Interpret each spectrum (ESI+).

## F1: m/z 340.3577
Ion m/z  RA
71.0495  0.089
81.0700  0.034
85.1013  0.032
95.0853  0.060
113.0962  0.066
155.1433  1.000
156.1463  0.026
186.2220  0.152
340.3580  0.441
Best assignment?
The ion is C22H46NO+. RT 271 s.
Assigned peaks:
340.3580: precursor
186.2220: C12H28N+
155.1433: C10H19O+
113.0962: C7H13O+
95.0853: C7H11+
71.0495: C4H7O+

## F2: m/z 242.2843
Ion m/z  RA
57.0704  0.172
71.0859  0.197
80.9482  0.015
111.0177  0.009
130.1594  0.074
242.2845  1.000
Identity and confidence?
The ion is C16H36N+. RT 225 s.
Assigned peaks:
242.2845: precursor
130.1594: C8H20N+
71.0859: C5H11+
57.0704: C4H9+

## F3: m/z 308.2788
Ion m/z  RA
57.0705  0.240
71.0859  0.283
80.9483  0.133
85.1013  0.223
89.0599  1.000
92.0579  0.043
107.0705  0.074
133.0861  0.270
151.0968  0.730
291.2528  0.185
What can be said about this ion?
Ion C16H38NO4+, likely [M+NH4]+ of C16H34O4; structure open. Likely class: Organooxygen compounds. RT 265 s.
Possible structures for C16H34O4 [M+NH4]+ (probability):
2-[2-(2-decoxyethoxy)ethoxy]ethanol, CCCCCCCCCCOCCOCCOCCO 0.49
2-[2-[2-(8-methylnonoxy)ethoxy]ethoxy]ethanol, CC(C)CCCCCCCOCCOCCOCCO 0.14
2-[2-[2-(3-methylnonoxy)ethoxy]ethoxy]ethanol, CCCCCCC(C)CCOCCOCCOCCO 0.06
2-[2-[2-(7-methylnonoxy)ethoxy]ethoxy]ethanol, CCC(C)CCCCCCOCCOCCOCCO 0.04
not listed 0.27
Assigned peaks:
291.2528: C16H35O4+
151.0968: C6H15O4+
107.0705: C4H11O3+
85.1013: C6H13+
71.0859: C5H11+
57.0705: C4H9+

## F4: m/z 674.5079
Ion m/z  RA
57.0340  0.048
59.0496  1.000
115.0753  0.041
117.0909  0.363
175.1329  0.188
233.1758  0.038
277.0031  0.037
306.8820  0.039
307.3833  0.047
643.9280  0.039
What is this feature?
C33H68O12, seen as [M+NH4]+; assigned to PPG (11), CC(O)COC(C)COC(C)COC(C)COC(C)COC(C)COC(C)COC(C)COC(C)COC(C)COC(C)CO. Likely class: Organooxygen compounds. RT 235 s.
Possible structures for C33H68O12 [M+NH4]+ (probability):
PPG (11), CC(O)COC(C)COC(C)COC(C)COC(C)COC(C)COC(C)COC(C)COC(C)COC(C)COC(C)CO 0.93
not listed 0.07
Assigned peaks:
175.1329: C9H19O3+
117.0909: C6H13O2+
115.0753: C6H11O2+
59.0496: C3H7O+
57.0340: C3H5O+

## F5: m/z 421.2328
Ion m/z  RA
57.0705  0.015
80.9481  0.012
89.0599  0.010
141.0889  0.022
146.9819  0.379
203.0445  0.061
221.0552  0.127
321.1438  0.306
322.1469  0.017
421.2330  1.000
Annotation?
Ion C18H39NaO7P+, likely [M+Na]+ of C18H39O7P; structure open. Likely class: Organic phosphoric acids and derivatives. RT 273 s.
Possible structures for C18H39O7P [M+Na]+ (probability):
Tri(butoxyethyl)phosphate, CCCCOCCOP(=O)(OCCOCCCC)OCCOCCCC 0.17
not listed 0.83
Assigned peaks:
421.2330: precursor
321.1438: C12H27NaO6P+
221.0552: C6H15NaO5P+
203.0445: C6H13NaO4P+
146.9819: C2H5NaO4P+
141.0889: C6H14NaO2+
57.0705: C4H9+

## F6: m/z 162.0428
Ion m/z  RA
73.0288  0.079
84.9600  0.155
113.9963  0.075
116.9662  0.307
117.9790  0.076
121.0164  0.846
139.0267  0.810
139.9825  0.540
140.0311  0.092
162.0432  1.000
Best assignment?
No annotation. RT 220 s.

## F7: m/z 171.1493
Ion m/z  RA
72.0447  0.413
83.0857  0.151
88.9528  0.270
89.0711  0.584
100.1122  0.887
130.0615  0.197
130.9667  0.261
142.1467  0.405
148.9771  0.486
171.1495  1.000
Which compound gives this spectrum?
Ion C9H19N2O+, likely [M+H]+ of C9H18N2O; structure open. RT 215 s.
Possible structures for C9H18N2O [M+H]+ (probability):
3-Cyclohexyl-1,1-dimethylurea, CN(C)C(=O)NC1CCCCC1 0.33
1-Cyclohexyl-3-ethylurea, CCNC(=O)NC1CCCCC1 0.04
not listed 0.63
Assigned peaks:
171.1495: precursor
100.1122: C6H14N+
89.0711: C3H9N2O+
83.0857: C6H11+
72.0447: C3H6NO+

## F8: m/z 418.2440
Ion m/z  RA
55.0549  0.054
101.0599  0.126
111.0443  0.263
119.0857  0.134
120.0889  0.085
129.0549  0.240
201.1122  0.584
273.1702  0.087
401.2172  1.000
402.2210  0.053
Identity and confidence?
The ion is C20H36NO8+. RT 236 s.
Assigned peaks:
401.2172: C20H33O8+
273.1702: C14H25O5+
201.1122: C10H17O4+
129.0549: C6H9O3+
119.0857: C9H11+
111.0443: C6H7O2+
101.0599: C5H9O2+
55.0549: C4H7+

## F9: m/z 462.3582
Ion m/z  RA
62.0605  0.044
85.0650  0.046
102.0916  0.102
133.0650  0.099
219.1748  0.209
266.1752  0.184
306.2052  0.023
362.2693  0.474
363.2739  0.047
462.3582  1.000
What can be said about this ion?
Ion C28H48NO4+, likely [M+H]+ of C28H47NO4; structure open. RT 215 s.
Possible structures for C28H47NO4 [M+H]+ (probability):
CC(C)(C)c1cc(CCC(=O)OCCN2C(C)(C)CC(O)CC2(C)C)cc(C(C)(C)C)c1O (in silico) 0.18
CC(C)(C)c1cc(CCC(=O)OC2CC(C)(C)N(CCO)C(C)(C)C2)cc(C(C)(C)C)c1O 0.06
CCCCc1cc(CCC(=O)OCCN2C(C)(C)CC(O)CC2(C)C)cc(CCCC)c1O 0.05
not listed 0.71
Assigned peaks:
462.3582: precursor
362.2693: C22H36NO3+
266.1752: C15H24NO3+
219.1748: C15H23O+
133.0650: C9H9O+
102.0916: C5H12NO+
85.0650: C5H9O+
62.0605: C2H8NO+

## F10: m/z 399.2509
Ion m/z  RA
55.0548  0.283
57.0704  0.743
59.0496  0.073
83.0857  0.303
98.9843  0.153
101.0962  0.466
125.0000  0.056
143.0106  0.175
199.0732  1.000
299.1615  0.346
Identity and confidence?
C18H39O7P, seen as [M+H]+; assigned to Tri(butoxyethyl)phosphate, CCCCOCCOP(=O)(OCCOCCCC)OCCOCCCC. Likely class: Organic phosphoric acids and derivatives. RT 273 s.
Possible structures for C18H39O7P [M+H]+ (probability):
Tri(butoxyethyl)phosphate, CCCCOCCOP(=O)(OCCOCCCC)OCCOCCCC 0.97
not listed 0.03
Assigned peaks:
299.1615: C12H28O6P+ from *OP(=O)(OCCOCCCC)OCCOCCCC
199.0732: C6H16O5P+
143.0106: C2H8O5P+
125.0000: C2H6O4P+
101.0962: C6H13O+ from *CCOCCCC
98.9843: H4O4P+
83.0857: C6H11+
59.0496: C3H7O+
57.0704: C4H9+ from *CCCC
55.0548: C4H7+

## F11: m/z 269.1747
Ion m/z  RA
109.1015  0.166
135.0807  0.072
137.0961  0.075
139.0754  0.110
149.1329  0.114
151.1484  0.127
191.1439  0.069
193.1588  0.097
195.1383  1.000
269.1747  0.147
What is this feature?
Ion C15H25O4+, likely [M+H]+ of C15H24O4; structure open. RT 239 s.
Assigned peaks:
269.1747: precursor
195.1383: C12H19O2+
193.1588: C13H21O+
191.1439: C13H19O+
151.1484: C11H19+
149.1329: C11H17+
139.0754: C8H11O2+
137.0961: C9H13O+
135.0807: C9H11O+
109.1015: C8H13+

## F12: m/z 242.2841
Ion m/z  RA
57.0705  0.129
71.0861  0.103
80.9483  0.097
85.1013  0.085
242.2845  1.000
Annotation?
The ion is C16H36N+. RT 255 s.
Assigned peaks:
242.2845: precursor
85.1013: C6H13+
71.0861: C5H11+
57.0705: C4H9+

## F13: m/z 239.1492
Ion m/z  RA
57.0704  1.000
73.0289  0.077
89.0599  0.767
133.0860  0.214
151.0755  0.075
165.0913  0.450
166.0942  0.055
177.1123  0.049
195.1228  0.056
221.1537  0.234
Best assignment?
Ion C10H23O6+, likely [M+H]+ of C10H22O6; structure open. Likely class: Organooxygen compounds. RT 257 s.
Possible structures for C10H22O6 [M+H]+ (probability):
pentaethylene glycol, OCCOCCOCCOCCOCCO 0.15
not listed 0.85
Assigned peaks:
195.1228: C8H19O5+
177.1123: C8H17O4+
151.0755: C9H11O2+
133.0860: C6H13O3+
89.0599: C4H9O2+
73.0289: C3H5O2+
57.0704: C4H9+

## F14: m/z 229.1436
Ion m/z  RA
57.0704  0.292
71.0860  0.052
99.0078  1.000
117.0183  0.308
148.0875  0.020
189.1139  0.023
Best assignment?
Ion C12H21O4+, likely [M+H]+ of C12H20O4; structure open. Likely class: Fatty Acyls. RT 254 s.
Possible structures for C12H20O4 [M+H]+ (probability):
bis(2-methylpropyl) (E)-but-2-enedioate, CC(C)COC(=O)C=CC(=O)OCC(C)C 0.30
Dibutyl maleate, CCCCOC(=O)C=CC(=O)OCCCC 0.29
bis(2-methylpropyl) 2-methylidenepropanedioate, C=C(C(=O)OCC(C)C)C(=O)OCC(C)C 0.05
not listed 0.36
Assigned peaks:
117.0183: C4H5O4+
99.0078: C4H3O3+
71.0860: C5H11+
57.0704: C4H9+

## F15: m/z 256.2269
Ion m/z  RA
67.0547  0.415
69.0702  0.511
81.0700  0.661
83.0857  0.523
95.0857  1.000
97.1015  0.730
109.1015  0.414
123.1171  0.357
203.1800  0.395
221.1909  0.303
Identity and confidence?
The ion is C15H30NO2+. RT 228 s.
Assigned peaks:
221.1909: C15H25O+
203.1800: C15H23+
123.1171: C9H15+
109.1015: C8H13+
97.1015: C7H13+
95.0857: C7H11+
83.0857: C6H11+
81.0700: C6H9+
69.0702: C5H9+
67.0547: C5H7+

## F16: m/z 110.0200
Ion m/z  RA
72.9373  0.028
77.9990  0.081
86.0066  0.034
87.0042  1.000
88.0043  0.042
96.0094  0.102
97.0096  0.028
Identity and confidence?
Unknown. RT 260 s.

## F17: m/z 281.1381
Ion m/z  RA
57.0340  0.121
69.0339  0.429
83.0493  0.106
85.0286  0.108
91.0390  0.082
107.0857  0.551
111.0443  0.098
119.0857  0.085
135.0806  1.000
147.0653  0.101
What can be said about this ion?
The ion is C15H21O5+. RT 231 s.
Possible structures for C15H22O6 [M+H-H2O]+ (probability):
Cc1ccc(C2OC(CO)C(O)C(C(O)CO)O2)cc1C 0.27
Cc1ccc(C2OCC(O)C(C(O)C(O)CO)O2)cc1C 0.09
Cc1ccc(C2OCC(O)C(C(O)C(O)CO)O2)c(C)c1 0.07
not listed 0.57
Assigned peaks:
147.0653: C6H11O4+
135.0806: C9H11O+
119.0857: C9H11+
111.0443: C6H7O2+
107.0857: C8H11+
91.0390: C3H7O3+
85.0286: C4H5O2+
83.0493: C5H7O+
69.0339: C4H5O+
57.0340: C3H5O+

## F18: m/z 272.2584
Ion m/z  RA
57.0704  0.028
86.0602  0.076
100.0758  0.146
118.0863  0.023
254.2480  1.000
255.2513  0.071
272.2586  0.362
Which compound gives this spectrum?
Ion C16H34NO2+, likely [M+H]+ of C16H33NO2; structure open. RT 216 s.
Possible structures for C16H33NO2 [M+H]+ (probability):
CCCCCCCCCCCCN1CCOC(O)C1 (in silico) 0.11
not listed 0.89
Assigned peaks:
272.2586: precursor
254.2480: C16H32NO+
100.0758: C5H10NO+
86.0602: C4H8NO+

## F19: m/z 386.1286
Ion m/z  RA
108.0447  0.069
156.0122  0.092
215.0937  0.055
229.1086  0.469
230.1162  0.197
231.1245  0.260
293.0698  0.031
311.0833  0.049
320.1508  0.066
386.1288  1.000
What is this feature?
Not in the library, but it fragments like Sulfapyrazole (Cc1cc(NS(=O)(=O)c2ccc(N)cc2)n(-c2ccccc2)n1) offset by +57.0215 = +C2H3NO. That gives C18H19N5O3S ([M+H]+). The link is tentative. RT 217 s.
Assigned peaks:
386.1288: precursor
293.0698: C12H13N4O3S+
231.1245: C12H15N4O+
230.1162: C12H14N4O+•
229.1086: C12H13N4O+
215.0937: C11H11N4O+
156.0122: C6H6NO2S+
108.0447: C6H6NO+

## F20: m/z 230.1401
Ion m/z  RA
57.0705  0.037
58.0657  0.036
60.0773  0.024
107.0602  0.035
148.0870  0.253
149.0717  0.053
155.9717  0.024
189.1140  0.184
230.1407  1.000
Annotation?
The ion is C12H16N5+. Likely class: Diazines. RT 270 s.
Assigned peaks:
230.1407: precursor
189.1140: C10H13N4+
148.0870: C8H10N3+
107.0602: C6H7N2+
58.0657: C3H8N+
57.0705: C4H9+

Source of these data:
Instrument: Q Exactive
Sample: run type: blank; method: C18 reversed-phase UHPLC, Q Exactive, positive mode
Title: EMP 500 Metabolomics
